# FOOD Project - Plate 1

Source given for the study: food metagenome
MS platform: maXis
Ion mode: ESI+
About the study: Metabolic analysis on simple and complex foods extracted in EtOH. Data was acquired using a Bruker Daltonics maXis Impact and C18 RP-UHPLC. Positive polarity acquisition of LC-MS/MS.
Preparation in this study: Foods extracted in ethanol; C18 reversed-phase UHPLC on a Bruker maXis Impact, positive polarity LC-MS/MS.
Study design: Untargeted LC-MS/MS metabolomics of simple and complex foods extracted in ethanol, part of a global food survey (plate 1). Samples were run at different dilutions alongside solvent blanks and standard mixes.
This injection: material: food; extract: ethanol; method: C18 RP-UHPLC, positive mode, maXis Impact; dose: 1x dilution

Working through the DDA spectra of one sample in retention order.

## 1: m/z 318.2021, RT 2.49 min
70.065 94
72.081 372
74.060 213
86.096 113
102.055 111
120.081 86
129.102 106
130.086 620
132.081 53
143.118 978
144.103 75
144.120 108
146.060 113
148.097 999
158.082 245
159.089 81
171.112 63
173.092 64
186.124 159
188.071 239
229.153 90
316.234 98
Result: Likely formula C14H27N3O5 ([M+H]+, ion C14H28N3O5+). Class: Polypeptides.
Peak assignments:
m/z 186.124 C8H16N3O2+
m/z 173.092 C7H13N2O3+
m/z 171.112 C8H15N2O2+
m/z 158.082 C7H12NO3+
m/z 148.097 C6H14NO3+
m/z 146.060 C9H8NO+
m/z 144.103 C7H14NO2+
m/z 143.118 C7H15N2O+
m/z 132.081 C9H10N+
m/z 130.086 C6H12NO2+
m/z 102.055 C4H8NO2+
m/z 86.096 C5H12N+
m/z 74.060 C3H8NO+
m/z 72.081 C4H10N+
m/z 70.065 C4H8N+

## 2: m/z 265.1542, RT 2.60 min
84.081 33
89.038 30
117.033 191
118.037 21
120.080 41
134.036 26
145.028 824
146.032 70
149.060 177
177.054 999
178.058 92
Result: Putatively Feruloylputrescine (C14H20N2O3, [M+H]+): COc1cc(C=CC(=O)NCCCCN)ccc1O. (Phenylpropanoids and polyketides > Cinnamic acids and derivatives).
Peak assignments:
m/z 177.054 C10H9O3+ feruloyl acylium
m/z 149.060 C9H9O2+ (*C=Cc1ccc(O)c(OC)c1)
m/z 145.028 C9H5O2+
m/z 117.033 C8H5O+
m/z 89.038 C7H5+

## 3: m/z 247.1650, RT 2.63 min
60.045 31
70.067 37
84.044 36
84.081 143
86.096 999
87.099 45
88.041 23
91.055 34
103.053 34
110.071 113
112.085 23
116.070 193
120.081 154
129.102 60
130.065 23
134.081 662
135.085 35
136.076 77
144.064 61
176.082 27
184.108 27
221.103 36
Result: Likely formula C11H22N2O4 ([M+H]+, ion C11H23N2O4+). Class: Carboxylic acids and derivatives.
Peak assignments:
m/z 136.076 C8H10NO+
m/z 134.081 C5H12NO3+
m/z 116.070 C5H10NO2+
m/z 86.096 C5H12N+
m/z 84.081 C5H10N+

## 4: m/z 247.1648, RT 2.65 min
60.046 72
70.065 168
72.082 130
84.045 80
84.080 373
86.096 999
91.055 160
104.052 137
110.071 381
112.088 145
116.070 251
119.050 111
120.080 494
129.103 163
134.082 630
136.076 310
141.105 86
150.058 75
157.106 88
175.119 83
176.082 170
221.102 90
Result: Likely formula C11H22N2O4 ([M+H]+, ion C11H23N2O4+).
Peak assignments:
m/z 136.076 C8H10NO+
m/z 134.082 C5H12NO3+
m/z 119.050 C8H7O+
m/z 91.055 C7H7+
m/z 86.096 C5H12N+
m/z 84.080 C5H10N+
m/z 84.045 C4H6NO+
m/z 72.082 C4H10N+
m/z 70.065 C4H8N+

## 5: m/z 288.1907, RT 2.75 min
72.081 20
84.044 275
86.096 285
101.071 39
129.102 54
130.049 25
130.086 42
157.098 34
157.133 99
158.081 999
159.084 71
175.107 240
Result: Likely formula C13H25N3O4 ([M+H]+, ion C13H26N3O4+). Class: Carboxylic acids and derivatives.
Peak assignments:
m/z 175.107 C7H15N2O3+
m/z 158.081 C7H12NO3+
m/z 157.133 C8H17N2O+
m/z 130.086 C6H12NO2+
m/z 86.096 C5H12N+
m/z 84.044 C4H6NO+
